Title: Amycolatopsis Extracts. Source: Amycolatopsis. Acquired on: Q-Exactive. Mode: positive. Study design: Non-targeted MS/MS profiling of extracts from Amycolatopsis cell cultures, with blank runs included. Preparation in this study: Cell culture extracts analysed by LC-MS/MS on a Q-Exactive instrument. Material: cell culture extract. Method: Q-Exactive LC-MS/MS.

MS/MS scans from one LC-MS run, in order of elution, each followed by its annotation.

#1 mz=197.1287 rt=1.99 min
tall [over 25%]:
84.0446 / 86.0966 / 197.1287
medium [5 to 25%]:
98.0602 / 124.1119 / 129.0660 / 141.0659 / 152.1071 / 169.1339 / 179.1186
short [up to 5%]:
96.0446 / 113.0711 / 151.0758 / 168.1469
Ion formula C10H17N2O2+; adduct and structure open. Class: Carboxylic acids and derivatives. May be an in-source fragment.
Assigned peaks: m/z 197.1287 precursor; m/z 179.1186 C10H15N2O+ (H2O lost); m/z 169.1339 C9H17N2O+ (CO lost); m/z 152.1071 C9H14NO+ (CH3NO lost); m/z 151.0758 C9H11O2+ (CH6N2 lost); m/z 141.0659 C6H9N2O2+ (C4H8 lost); m/z 129.0660 C5H9N2O2+ (C5H8 lost); m/z 124.1119 C8H14N+ (C2H3NO2 lost); m/z 113.0711 C5H9N2O+ (C5H8O lost); m/z 98.0602 C5H8NO+ (C5H9NO lost); m/z 96.0446 C5H6NO+ (C5H11NO lost); m/z 86.0966 C5H12N+ (C5H5NO2 lost); m/z 84.0446 C4H6NO+ (C6H11NO lost)

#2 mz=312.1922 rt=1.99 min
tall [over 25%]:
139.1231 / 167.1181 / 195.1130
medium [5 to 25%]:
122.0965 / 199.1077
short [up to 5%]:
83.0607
Best ion formula, uncertain: C15H26N3O4+. Another ion of the same compound would help confirm this.
Assigned peaks: m/z 199.1077 C9H15N2O3+ (C6H11NO lost); m/z 195.1130 C10H15N2O2+ (C5H11NO2 lost); m/z 167.1181 C9H15N2O+ (C6H11NO3 lost); m/z 139.1231 C8H15N2+ (C7H11NO4 lost); m/z 122.0965 C8H12N+ (C7H14N2O4 lost); m/z 83.0607 C4H7N2+

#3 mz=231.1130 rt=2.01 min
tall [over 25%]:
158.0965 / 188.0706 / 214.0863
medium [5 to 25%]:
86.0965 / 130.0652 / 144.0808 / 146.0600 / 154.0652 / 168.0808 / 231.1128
[M+H]+, C13H14N2O2, CC1NC(C(=O)O)Cc2c1[nH]c1ccccc21, Tetrahydroharman-3-carboxylic acid [level 2].
Assigned peaks: m/z 231.1128 precursor; m/z 214.0863 C13H12NO2+ (NH3 lost); m/z 188.0706 C11H10NO2+ (C2H5N lost); m/z 168.0808 C12H10N+ (CH5NO2 lost); m/z 158.0965 C11H12N+ (C2H3NO2 lost); m/z 154.0652 C11H8N+ (C2H7NO2 lost); m/z 146.0600 C9H8NO+ (C4H7NO lost); m/z 144.0808 C10H10N+ (C3H5NO2 lost); m/z 130.0652 C9H8N+ indolylmethyl (quinolinium)

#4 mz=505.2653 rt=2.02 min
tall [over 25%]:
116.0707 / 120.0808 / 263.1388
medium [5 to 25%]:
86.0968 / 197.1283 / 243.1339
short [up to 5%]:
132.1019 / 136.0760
Ion formula C25H37N4O7+; adduct and structure open.
Assigned peaks: m/z 263.1388 C14H19N2O3+; m/z 243.1339 C11H19N2O4+; m/z 197.1283 C10H17N2O2+; m/z 136.0760 C8H10NO+; m/z 132.1019 C6H14NO2+; m/z 120.0808 C8H10N+; m/z 116.0707 C5H10NO2+; m/z 86.0968 C5H12N+

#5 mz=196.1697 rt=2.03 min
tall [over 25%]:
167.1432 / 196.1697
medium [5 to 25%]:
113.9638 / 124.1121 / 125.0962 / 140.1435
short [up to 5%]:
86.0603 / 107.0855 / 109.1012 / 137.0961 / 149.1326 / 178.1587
Ion formula C12H22NO+; adduct and structure open.
Assigned peaks: m/z 196.1697 precursor; m/z 178.1587 C12H20N+ (H2O lost); m/z 167.1432 C11H19O+ (CH3N lost); m/z 149.1326 C11H17+ (CH5NO lost); m/z 140.1435 C9H18N+ (C3H4O lost); m/z 137.0961 C9H13O+ (C3H9N lost); m/z 125.0962 C8H13O+ (C4H9N lost); m/z 124.1121 C8H14N+ (C4H8O lost); m/z 109.1012 C8H13+ (C4H9NO lost); m/z 107.0855 C8H11+ (C4H11NO lost); m/z 86.0603 C4H8NO+ (C8H14 lost)

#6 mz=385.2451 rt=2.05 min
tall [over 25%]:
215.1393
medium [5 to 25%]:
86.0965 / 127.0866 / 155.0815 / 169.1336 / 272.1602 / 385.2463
Ion C18H33N4O5+, likely [M+H]+ of C18H32N4O5; structure open.
Chance of each structure for C18H32N4O5 [M+H]+: 0.11 CCC(C)C(N)C(=O)NCC(=O)N1CCCC1C(=O)NC(C(=O)O)C(C)C (in silico); 0.11 CC(C)CC(N)C(=O)NCC(=O)N1CCCC1C(=O)NC(C(=O)O)C(C)C (in silico); 0.78 other
Assigned peaks: m/z 385.2463 precursor; m/z 272.1602 C12H22N3O4+ (C6H11NO lost); m/z 215.1393 C10H19N2O3+ (C8H14N2O2 lost); m/z 169.1336 C9H17N2O+; m/z 155.0815 C7H11N2O2+; m/z 127.0866 C6H11N2O+; m/z 86.0965 C5H12N+

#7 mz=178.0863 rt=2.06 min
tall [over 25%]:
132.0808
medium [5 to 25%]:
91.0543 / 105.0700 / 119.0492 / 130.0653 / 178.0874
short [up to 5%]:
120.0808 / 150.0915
Ion formula C10H12NO2+; adduct and structure open.
Assigned peaks: m/z 178.0874 precursor; m/z 150.0915 C9H12NO+ (CO lost); m/z 132.0808 C9H10N+ (CH2O2 lost); m/z 130.0653 C9H8N+ (CH4O2 lost); m/z 120.0808 C8H10N+ (C2H2O2 lost); m/z 119.0492 C8H7O+ (C2H5NO lost); m/z 105.0700 C8H9+ (C2H3NO2 lost); m/z 91.0543 C7H7+ (C3H5NO2 lost)

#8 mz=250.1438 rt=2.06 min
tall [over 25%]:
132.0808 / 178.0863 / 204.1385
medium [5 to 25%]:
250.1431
Ion formula C14H20NO3+; adduct and structure open.
Assigned peaks: m/z 250.1431 precursor; m/z 204.1385 C13H18NO+ (CH2O2 lost); m/z 178.0863 C10H12NO2+ (C4H8O lost); m/z 132.0808 C9H10N+ (C5H10O3 lost)

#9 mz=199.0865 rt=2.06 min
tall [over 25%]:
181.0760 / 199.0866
Ion C12H11N2O+, likely [M+H]+ of C12H10N2O; structure open.
Chance of each structure for C12H10N2O [M+H]+: 0.18 OCc1nccc2c1[nH]c1ccccc12; 0.09 9H-pyrido[3,4-b]indol-3-ylmethanol, OCc1cc2c(cn1)[nH]c1ccccc12; 0.73 other
Assigned peaks: m/z 199.0866 precursor; m/z 181.0760 C12H9N2+ (H2O lost)

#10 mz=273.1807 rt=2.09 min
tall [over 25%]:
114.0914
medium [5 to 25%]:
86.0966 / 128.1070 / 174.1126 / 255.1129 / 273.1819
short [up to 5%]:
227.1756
Ion C13H25N2O4+, likely [M+H]+ of C13H24N2O4; structure open.
Assigned peaks: m/z 273.1819 precursor; m/z 227.1756 C12H23N2O2+ (CH2O2 lost); m/z 174.1126 C8H16NO3+ (C5H9NO lost); m/z 128.1070 C7H14NO+ (C6H11NO3 lost); m/z 114.0914 C6H12NO+ (C7H13NO3 lost); m/z 86.0966 C5H12N+ (C8H13NO4 lost)

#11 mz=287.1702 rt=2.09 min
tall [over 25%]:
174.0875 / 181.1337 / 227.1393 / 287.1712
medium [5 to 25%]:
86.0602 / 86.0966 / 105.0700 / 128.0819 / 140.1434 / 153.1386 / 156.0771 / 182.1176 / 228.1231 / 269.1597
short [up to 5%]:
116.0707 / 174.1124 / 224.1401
Ion C12H23N4O4+, likely [M+H]+ of C12H22N4O4; structure open.
Assigned peaks: m/z 287.1712 precursor; m/z 269.1597 C12H21N4O3+ (H2O lost); m/z 228.1231 C11H18NO4+ (CH5N3 lost); m/z 227.1393 C11H19N2O3+ (CH4N2O lost); m/z 224.1401 C11H18N3O2+ (CH5NO2 lost); m/z 182.1176 C10H16NO2+ (C2H7N3O2 lost); m/z 181.1337 C10H17N2O+ (C2H6N2O3 lost); m/z 174.1124 C8H16NO3+ (C4H7N3O lost); m/z 174.0875 C6H12N3O3+ (C6H11NO lost); m/z 156.0771 C6H10N3O2+ (C6H13NO2 lost); m/z 153.1386 C9H17N2+ (C3H6N2O4 lost); m/z 140.1434 C9H18N+ (C3H5N3O4 lost); m/z 128.0819 C5H10N3O+ (C7H13NO3 lost); m/z 116.0707 C5H10NO2+ (C7H13N3O2 lost); m/z 105.0700 C8H9+ (C4H14N4O4 lost); m/z 86.0966 C5H12N+; m/z 86.0602 C4H8NO+

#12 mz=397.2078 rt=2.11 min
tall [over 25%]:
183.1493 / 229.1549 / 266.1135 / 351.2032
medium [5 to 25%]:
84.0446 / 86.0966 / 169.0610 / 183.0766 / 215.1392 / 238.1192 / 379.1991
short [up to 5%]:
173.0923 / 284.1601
Ion C18H29N4O6+, likely [M+H]+ of C18H28N4O6; structure open.
Chance of each structure for C18H28N4O6 [M+H]+: 0.18 CCC(C)C(NC(=O)C1CCCN1C(=O)CNC(=O)C1CCC(=O)N1)C(=O)O (in silico); 0.05 CC(C)CC(NC(=O)C1CCCN1C(=O)CNC(=O)C1CCC(=O)N1)C(=O)O (in silico); 0.77 other
Assigned peaks: m/z 379.1991 C18H27N4O5+ (H2O lost); m/z 351.2032 C17H27N4O4+ (CH2O2 lost); m/z 284.1601 C13H22N3O4+ (C5H7NO2 lost); m/z 266.1135 C12H16N3O4+ (C6H13NO2 lost); m/z 238.1192 C11H16N3O3+ (C7H13NO3 lost); m/z 229.1549 C11H21N2O3+ (C7H8N2O3 lost); m/z 215.1392 C10H19N2O3+ (C8H10N2O3 lost); m/z 183.1493 C10H19N2O+; m/z 183.0766 C8H11N2O3+; m/z 173.0923 C7H13N2O3+; m/z 169.0610 C7H9N2O3+; m/z 86.0966 C5H12N+; m/z 84.0446 C4H6NO+
